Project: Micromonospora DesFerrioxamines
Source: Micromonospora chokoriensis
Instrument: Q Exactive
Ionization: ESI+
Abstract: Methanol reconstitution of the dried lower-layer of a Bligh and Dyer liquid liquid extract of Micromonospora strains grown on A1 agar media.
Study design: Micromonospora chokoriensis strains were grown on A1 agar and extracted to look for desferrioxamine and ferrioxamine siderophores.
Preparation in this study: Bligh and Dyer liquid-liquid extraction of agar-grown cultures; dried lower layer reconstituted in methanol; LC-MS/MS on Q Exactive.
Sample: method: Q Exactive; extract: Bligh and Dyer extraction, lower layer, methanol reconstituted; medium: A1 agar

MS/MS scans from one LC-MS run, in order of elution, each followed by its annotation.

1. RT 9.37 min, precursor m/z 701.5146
major, above 40% of base peak:
201.1234 [C9H17N2O3+], 319.2338, 383.2902 [C21H39N2O4+], 401.2395 [C18H33N4O6+]
moderate, 10-40%:
84.0808, 701.5167 [C35H69N6O8+ precursor]
minor, below 10%:
183.1129 [C9H15N2O2+], 384.2935, 501.4014 [C26H53N4O5+], 583.4061 [C30H55N4O7+]
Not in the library, but it fragments like a known compound (CCCCCCCCCCCCCC(=O)N(O)CCCCCNC(=O)CCC(=O)N(O)CCCCCNC(=O)CCC(=O)N(O)CCCCCN) offset by -28.0313 = -C2H4. That gives C35H68N6O8 ([M+H]+). Most simply C2H4 fewer (chain two carbons shorter), position undetermined. Treat the relationship as a lead only.

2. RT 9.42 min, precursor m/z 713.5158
major, above 40% of base peak:
201.1233 [C9H17N2O3+], 319.2337, 395.2903 [C22H39N2O4+]
moderate, 10-40%:
84.0808, 401.2394 [C18H33N4O6+], 713.5163 [C36H69N6O8+ precursor]
minor, below 10%:
183.1128 [C9H15N2O2+], 202.1269, 396.2939, 513.4011 [C27H53N4O5+]
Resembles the [M+H]+ spectrum of a known compound (CCCCCCCCCCCCCC(=O)N(O)CCCCCNC(=O)CCC(=O)N(O)CCCCCNC(=O)CCC(=O)N(O)CCCCCN, m/z 729.5484); the precursor differs by -CH4. Likely C36H68N6O8, observed as [M+H]+. Treat the relationship as a lead only.

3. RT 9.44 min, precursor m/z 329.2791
major, above 40% of base peak:
70.0652 [C4H8N+], 329.2793 [C18H37N2O3+ precursor]
moderate, 10-40%:
112.0757 [C6H10NO+], 130.0863 [C6H12NO2+], 312.2530 [C18H34NO3+ (NH3 lost)]
minor, below 10%:
147.1127 [C6H15N2O2+], 252.2320 [C16H30NO+ (C2H7NO2 lost)], 266.2472 [C17H32NO+ (CH5NO2 lost)], 269.2586, 313.2562
Ion formula C18H37N2O3+; adduct and structure open. Confidence 0.99.

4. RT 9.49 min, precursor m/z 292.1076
major, above 40% of base peak:
292.1079 [C17H14N3O2+ precursor]
moderate, 10-40%:
274.0974 [C17H12N3O+ (H2O lost)]
minor, below 10%:
132.0444 [C8H6NO+], 146.0601 [C9H8NO+], 160.0631, 161.0709 [C9H9N2O+], 199.0503, 251.0465, 264.1131 [C16H14N3O+ (CO lost)], 275.1009
C17H14N3O2+; most likely C17H13N3O2 as [M+H]+. No structure assigned. Class: Diazanaphthalenes. Confidence 0.96.
Candidates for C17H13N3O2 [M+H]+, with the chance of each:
- O=C1Nc2ccccc2C1Cc1nc2ccccc2c(=O)[nH]1 (in silico) 0.16
- O=c1c2ccccc2nc2n1C1Nc3ccccc3C1(O)C2 0.05
- none of these 0.79

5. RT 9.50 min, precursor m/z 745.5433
major, above 40% of base peak:
201.1234 [C9H17N2O3+], 319.2337 [C14H31N4O4+]
moderate, 10-40%:
84.0808 [C5H10N+], 219.1340 [C9H19N2O4+], 401.2395 [C18H33N4O6+], 409.3067, 427.3172 [C23H43N2O5+], 519.3481, 520.3542, 745.5415 [C37H73N6O9+ precursor]
C37H73N6O9+; most likely C37H72N6O9 as [M+H]+. No structure assigned. Class: Fatty Acyls. Confidence 0.97.

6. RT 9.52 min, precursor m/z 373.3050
major, above 40% of base peak:
373.3053 [C20H41N2O4+ precursor]
moderate, 10-40%:
70.0651 [C4H8N+], 112.0756 [C6H10NO+], 130.0862 [C6H12NO2+], 338.2680 [C20H36NO3+ (H2O + NH3 lost)], 355.2944 [C20H39N2O3+ (H2O lost)], 356.2786 [C20H38NO4+ (NH3 lost)]
minor, below 10%:
130.0651 [C9H8N+], 296.2583 [C18H34NO2+ (C2H7NO2 lost)], 355.0680
C20H41N2O4+; most likely C20H40N2O4 as [M+H]+. No structure assigned. Confidence 0.95.
Candidates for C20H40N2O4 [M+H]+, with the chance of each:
- CCCCCCCCCCCCC(O)CC(=O)NC(CCCN)C(=O)O (in silico) 0.14
- 3-hydroxytetradecanoyl lysine, CCCCCCCCCCCC(O)CC(=O)NC(CCCCN)C(=O)O (in silico) 0.03
- none of these 0.83

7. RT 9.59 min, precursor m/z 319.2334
major, above 40% of base peak:
201.1232 [C9H17N2O3+], 319.2337 [C14H31N4O4+ precursor]
moderate, 10-40%:
84.0808 [C5H10N+], 102.0913 [C5H12NO+], 119.1179 [C5H15N2O+]
minor, below 10%:
100.0393 [C4H6NO2+], 154.0862 [C8H12NO2+], 165.1022 [C9H13N2O+], 202.1268
C14H31N4O4+; most likely C14H30N4O4 as [M+H]+. No structure assigned. Confidence 0.91.
Candidates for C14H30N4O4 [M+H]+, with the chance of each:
- NCCCCCN(O)C(=O)CCC(=O)NCCCCCNO (in silico) 0.17
- NCCCCCN(O)C(=O)CCC(=O)N(O)CCCCCN (in silico) 0.04
- none of these 0.79

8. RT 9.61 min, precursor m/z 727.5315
major, above 40% of base peak:
201.1233 [C9H17N2O3+], 319.2336, 409.3061 [C23H41N2O4+]
moderate, 10-40%:
84.0808, 401.2395 [C18H33N4O6+], 727.5325 [C37H71N6O8+ precursor]
minor, below 10%:
165.1023 [C9H13N2O+], 183.1128 [C9H15N2O2+], 202.1270, 410.3096
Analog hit: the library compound | CCCCCCCCCCCCCC(=O)N(O)CCCCCNC(=O)CCC(=O)N(O)CCCCCNC(=O)CCC(=O)N(O)CCCCCN | [M+H]+ | delta -2.0157 | -H2. Ion C37H71N6O8+, neutral C37H70N6O8. Reads as two fewer hydrogens (one more ring or double bond). The scaffold is a hypothesis.

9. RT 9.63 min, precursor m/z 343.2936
major, above 40% of base peak:
343.2951 [C19H39N2O3+ precursor]
moderate, 10-40%:
70.0651 [C4H8N+], 112.0756 [C6H10NO+], 130.0862 [C6H12NO2+], 326.2684 [C19H36NO3+ (NH3 lost)]
minor, below 10%:
147.1127 [C6H15N2O2+], 266.2477 [C17H32NO+ (C2H7NO2 lost)], 280.2630 [C18H34NO+ (CH5NO2 lost)], 308.2579, 327.2719
Ion formula C19H39N2O3+; adduct and structure open. Confidence 0.96.

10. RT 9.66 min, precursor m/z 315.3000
major, above 40% of base peak:
84.0808 [C5H10N+], 102.0914 [C5H12NO+], 315.3006 [C18H39N2O2+ precursor]
moderate, 10-40%:
119.1180 [C5H15N2O+]
minor, below 10%:
85.0842, 85.0885, 86.0964, 101.1074 [C5H13N2+], 298.2740
Level 3: related to the [M+H]+ ion of Lys-C13:0, CCCCCCCCCCCCC(=O)NC(CCCCN)C(=O)O, with -CO (-27.9949 Da). So [M+H]+ of C18H38N2O2. Treat the relationship as a lead only.

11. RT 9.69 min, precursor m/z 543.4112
major, above 40% of base peak:
201.1233 [C9H17N2O3+], 229.1182 [C10H17N2O4+], 397.3061 [C22H41N2O4+], 543.4111 [C28H55N4O6+ precursor]
moderate, 10-40%:
84.0807 [C5H10N+], 130.0863 [C6H12NO2+], 147.1127 [C6H15N2O2+], 315.3003 [C18H39N2O2+], 347.2284 [C15H31N4O5+]
minor, below 10%:
169.0970 [C8H13N2O2+]
C28H55N4O6+; most likely C28H54N4O6 as [M+H]+. No structure assigned. Confidence 0.99.

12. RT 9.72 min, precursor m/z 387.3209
major, above 40% of base peak:
387.3214 [C21H43N2O4+ precursor]
moderate, 10-40%:
70.0652 [C4H8N+], 112.0757 [C6H10NO+], 130.0863 [C6H12NO2+], 352.2839 [C21H38NO3+ (H2O + NH3 lost)], 369.3108 [C21H41N2O3+ (H2O lost)], 370.2945 [C21H40NO4+ (NH3 lost)]
minor, below 10%:
147.1128 [C6H15N2O2+], 173.0920 [C7H13N2O3+], 310.2737 [C19H36NO2+ (C2H7NO2 lost)]
C21H43N2O4+; most likely C21H42N2O4 as [M+H]+. No structure assigned. Confidence 0.84.

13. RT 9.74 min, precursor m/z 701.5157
major, above 40% of base peak:
201.1234 [C9H17N2O3+], 305.2182 [C13H29N4O4+]
moderate, 10-40%:
84.0808 [C5H10N+], 187.1077 [C8H15N2O3+], 319.2338 [C14H31N4O4+], 383.2904, 387.2237 [C17H31N4O6+], 397.3062 [C22H41N2O4+], 401.2396 [C18H33N4O6+], 701.5167 [C35H69N6O8+ precursor]
C35H69N6O8+; most likely C35H68N6O8 as [M+H]+. No structure assigned. Confidence 0.95.
Candidates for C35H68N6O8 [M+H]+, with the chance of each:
- CC(C)CCCCCCCCC(=O)N(O)CCCCCNC(=O)CCC(=O)N(O)CCCCCNC(=O)CCC(=O)N(O)CCCCCN (in silico) 0.12
- CCCCCCCCCCCC(=O)N(O)CCCCCNC(=O)CCC(=O)N(O)CCCCCNC(=O)CCC(=O)N(O)CCCCCN (in silico) 0.07
- none of these 0.81

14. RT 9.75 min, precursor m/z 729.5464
major, above 40% of base peak:
201.1233 [C9H17N2O3+], 319.2337, 401.2394 [C18H33N4O6+], 411.3218 [C23H43N2O4+]
moderate, 10-40%:
84.0808, 729.5476 [C37H73N6O8+ precursor]
minor, below 10%:
183.1128 [C9H15N2O2+], 320.2373, 412.3253, 529.4322
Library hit: ON(CCCCCNC(=O)CCC(=O)N(O)CCCCCN)C(=O)CCC(=O)NCCCCCN(O)C(=O)CCCCCCCCCCCCC; C37H72N6O8; [M+H]+. Chain isomers are possible.

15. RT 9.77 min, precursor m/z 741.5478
major, above 40% of base peak:
201.1234 [C9H17N2O3+], 319.2338, 401.2397 [C18H33N4O6+], 423.3221 [C24H43N2O4+]
moderate, 10-40%:
84.0808, 741.5494 [C38H73N6O8+ precursor]
minor, below 10%:
165.1023 [C9H13N2O+], 183.1129 [C9H15N2O2+], 320.2369, 424.3251
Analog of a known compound (CCCCCCCCCCCCCC(=O)N(O)CCCCCNC(=O)CCC(=O)N(O)CCCCCNC(=O)CCC(=O)N(O)CCCCCN); mass difference +12.0000, +C. So [M+H]+ of C38H72N6O8. Treat the relationship as a lead only.

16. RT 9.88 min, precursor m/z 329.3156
major, above 40% of base peak:
84.0807 [C5H10N+], 102.0913 [C5H12NO+], 329.3158 [C19H41N2O2+ precursor]
moderate, 10-40%:
119.1179 [C5H15N2O+]
minor, below 10%:
85.0841, 85.0885, 86.0964, 101.1073 [C5H13N2+], 312.2892
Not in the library, but it fragments like Lys-C14:0 (CCCCCCCCCCCCCC(=O)NC(CCCCN)C(=O)O) offset by -27.9949 = -CO. Ion C19H41N2O2+, neutral C19H40N2O2. Treat the relationship as a lead only.

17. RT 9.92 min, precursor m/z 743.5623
major, above 40% of base peak:
201.1233 [C9H17N2O3+], 319.2336, 425.3375 [C24H45N2O4+]
moderate, 10-40%:
84.0808, 401.2395 [C18H33N4O6+], 743.5635 [C38H75N6O8+ precursor]
minor, below 10%:
183.1128 [C9H15N2O2+], 202.1268, 320.2370, 426.3411
Level 3: related to the [M+H]+ ion of a known compound, CCCCCCCCCCCCCC(=O)N(O)CCCCCNC(=O)CCC(=O)N(O)CCCCCNC(=O)CCC(=O)N(O)CCCCCN, with +CH2 (+14.0157 Da). Ion C38H75N6O8+, neutral C38H74N6O8. Most simply one more CH2 (methylated form or homolog), position undetermined. The link is tentative.

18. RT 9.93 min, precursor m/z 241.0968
major, above 40% of base peak:
241.0969 [C14H13N2O2+ precursor]
moderate, 10-40%:
211.0865 [C13H11N2O+ (CH2O lost)], 223.0864 [C14H11N2O+ (H2O lost)]
minor, below 10%:
115.0866, 199.0865 [C12H11N2O+ (C2H2O lost)], 200.2008, 201.1022, 212.0899, 213.0658 [C12H9N2O2+ (C2H4 lost)], 224.0903
C14H13N2O2+; most likely C14H12N2O2 as [M+H]+. No structure assigned. Confidence 0.96.
Candidates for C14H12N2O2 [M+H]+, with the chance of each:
- 3-hydroxy-1-(9H-pyrido[3,4-b]indol-1-yl)propan-1-one, O=C(CCO)c1nccc2c1[nH]c1ccccc12 (in silico) 0.21
- none of these 0.79

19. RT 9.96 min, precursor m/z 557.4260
major, above 40% of base peak:
201.1234 [C9H17N2O3+], 229.1183 [C10H17N2O4+], 411.3221 [C23H43N2O4+], 557.4272 [C29H57N4O6+ precursor]
moderate, 10-40%:
84.0808 [C5H10N+], 130.0863 [C6H12NO2+], 147.1128 [C6H15N2O2+], 329.3158 [C19H41N2O2+], 347.2286 [C15H31N4O5+]
minor, below 10%:
169.0972 [C8H13N2O2+]
Ion formula probably C29H57N4O6+. Confidence 0.87.

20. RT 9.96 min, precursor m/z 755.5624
major, above 40% of base peak:
201.1233 [C9H17N2O3+], 319.2336, 437.3376 [C25H45N2O4+]
moderate, 10-40%:
84.0808, 401.2395 [C18H33N4O6+], 755.5634 [C39H75N6O8+ precursor]
minor, below 10%:
165.1023 [C9H13N2O+], 183.1127 [C9H15N2O2+], 438.3410, 555.4484 [C30H59N4O5+]
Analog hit: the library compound | CCCCCCCCCCCCCC(=O)N(O)CCCCCNC(=O)CCC(=O)N(O)CCCCCNC(=O)CCC(=O)N(O)CCCCCN | [M+H]+ | delta +26.0157 | +C2H2. That gives C39H74N6O8 ([M+H]+). Most simply C2H2 more (two carbons and a double bond), position undetermined. The scaffold is a hypothesis.

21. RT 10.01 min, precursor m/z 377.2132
major, above 40% of base peak:
177.0883 [C7H9N6+], 207.0989 [C8H11N6O+]
moderate, 10-40%:
163.0726 [C6H7N6+], 239.1251, 269.1355, 283.1513 [C11H19N6O3+ (C3H10O3 lost)]
minor, below 10%:
84.0808, 201.1232, 253.1403 [C9H21N2O6+], 337.1590
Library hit: COCN(CO)c1nc(N(COC)COC)nc(N(COC)COC)n1; C14H28N6O6; [M+H]+.

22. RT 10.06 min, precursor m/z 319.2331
major, above 40% of base peak:
201.1234 [C9H17N2O3+], 319.2340 [C14H31N4O4+ precursor]
moderate, 10-40%:
84.0808 [C5H10N+], 102.0914 [C5H12NO+], 119.1180 [C5H15N2O+]
minor, below 10%:
100.0393 [C4H6NO2+], 154.0863 [C8H12NO2+], 165.1024 [C9H13N2O+], 202.1269
C14H31N4O4+; most likely C14H30N4O4 as [M+H]+. No structure assigned. Confidence 0.91.
Candidates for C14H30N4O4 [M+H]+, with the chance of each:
- NCCCCCN(O)C(=O)CCC(=O)NCCCCCNO (in silico) 0.17
- NCCCCCN(O)C(=O)CCC(=O)N(O)CCCCCN (in silico) 0.04
- none of these 0.79

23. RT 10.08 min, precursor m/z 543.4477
major, above 40% of base peak:
201.1232 [C9H17N2O3+], 425.3373 [C24H45N2O4+]
moderate, 10-40%:
84.0807 [C5H10N+], 543.4475 [C29H59N4O5+ precursor]
minor, below 10%:
102.0913 [C5H12NO+], 165.1022 [C9H13N2O+], 183.1127 [C9H15N2O2+], 202.1267, 326.3048 [C20H40NO2+], 426.3406
C29H59N4O5+; most likely C29H58N4O5 as [M+H]+. No structure assigned. Class: Fatty Acyls. Confidence 0.98.
Candidates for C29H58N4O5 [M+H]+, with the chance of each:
- CC(C)CCCCCCCCCCCC(=O)N(O)CCCCCNC(=O)CCC(=O)N(O)CCCCCN (in silico) 0.16
- CCCCCCCCCCCCCCC(=O)N(O)CCCCCNC(=O)CCC(=O)N(O)CCCCCN (in silico) 0.03
- none of these 0.81

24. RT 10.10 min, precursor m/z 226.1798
major, above 40% of base peak:
180.1746 [C12H22N+ (CH2O2 lost)], 226.1800 [C13H24NO2+ precursor]
moderate, 10-40%:
163.1481 [C12H19+ (CH5NO2 lost)], 198.1852 [C12H24NO+ (CO lost)], 208.1696 [C13H22NO+ (H2O lost)]
minor, below 10%:
81.0699 [C6H9+], 163.0726, 181.1587 [C12H21O+ (CH3NO lost)], 185.0920, 185.1284
Ion formula C13H24NO2+; adduct and structure open. Confidence 0.99.

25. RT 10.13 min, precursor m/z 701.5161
major, above 40% of base peak:
201.1233 [C9H17N2O3+], 319.2336, 401.2395 [C18H33N4O6+]
moderate, 10-40%:
84.0807, 305.2179, 383.2903 [C21H39N2O4+], 397.3057, 701.5170 [C35H69N6O8+ precursor]
minor, below 10%:
183.1128 [C9H15N2O2+], 187.1075
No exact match. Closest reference: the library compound, CCCCCCCCCCCCCC(=O)N(O)CCCCCNC(=O)CCC(=O)N(O)CCCCCNC(=O)CCC(=O)N(O)CCCCCN ([M+H]+ 729.5484), shifted by -28.0313 (-C2H4). Ion C35H69N6O8+, neutral C35H68N6O8. Reads as C2H4 fewer (chain two carbons shorter). The formula is firmer than the structure.

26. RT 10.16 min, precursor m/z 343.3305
major, above 40% of base peak:
84.0807 [C5H10N+], 102.0913 [C5H12NO+], 343.3311 [C20H43N2O2+ precursor]
moderate, 10-40%:
86.0963, 119.1178 [C5H15N2O+]
minor, below 10%:
85.0841, 85.0885, 101.1073 [C5H13N2+], 326.3046
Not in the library, but it fragments like a known compound (CCCCCCCCCCCCCCC(=O)NC(CCCCN)C(=O)O) offset by -27.9949 = -CO. Likely C20H42N2O2, observed as [M+H]+.

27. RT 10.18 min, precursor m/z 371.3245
major, above 40% of base peak:
70.0651 [C4H8N+], 371.3262 [C21H43N2O3+ precursor]
moderate, 10-40%:
112.0756 [C6H10NO+], 130.0862 [C6H12NO2+], 354.2997 [C21H40NO3+ (NH3 lost)]
minor, below 10%:
147.1127 [C6H15N2O2+], 294.2789 [C19H36NO+ (C2H7NO2 lost)], 308.2945 [C20H38NO+ (CH5NO2 lost)], 336.2894, 355.3033
Ion formula C21H43N2O3+; adduct and structure open. Confidence 0.95.

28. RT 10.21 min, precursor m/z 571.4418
major, above 40% of base peak:
130.0863 [C6H12NO2+], 201.1233 [C9H17N2O3+], 229.1182 [C10H17N2O4+], 425.3376 [C24H45N2O4+], 571.4423 [C30H59N4O6+ precursor]
moderate, 10-40%:
84.0808 [C5H10N+], 147.1128 [C6H15N2O2+], 169.0971 [C8H13N2O2+], 343.3315 [C20H43N2O2+], 347.2285 [C15H31N4O5+]
C30H59N4O6+; most likely C30H58N4O6 as [M+H]+. No structure assigned. Confidence 0.98.

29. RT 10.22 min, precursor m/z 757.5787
major, above 40% of base peak:
201.1233 [C9H17N2O3+], 319.2336, 401.2395 [C18H33N4O6+], 439.3532 [C25H47N2O4+]
moderate, 10-40%:
84.0807, 757.5793 [C39H77N6O8+ precursor]
minor, below 10%:
183.1127 [C9H15N2O2+], 320.2371, 402.2428, 440.3565
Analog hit: a known compound | CCCCCCCCCCCCCC(=O)N(O)CCCCCNC(=O)CCC(=O)N(O)CCCCCNC(=O)CCC(=O)N(O)CCCCCN | [M+H]+ | delta +28.0313 | +C2H4. Formula C39H76N6O8, [M+H]+. Probably C2H4 more (chain two carbons longer, or two methyls); the site is not known. The link is tentative.

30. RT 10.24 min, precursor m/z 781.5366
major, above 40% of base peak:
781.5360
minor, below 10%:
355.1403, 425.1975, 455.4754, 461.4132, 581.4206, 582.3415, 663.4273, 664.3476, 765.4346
Unassigned.
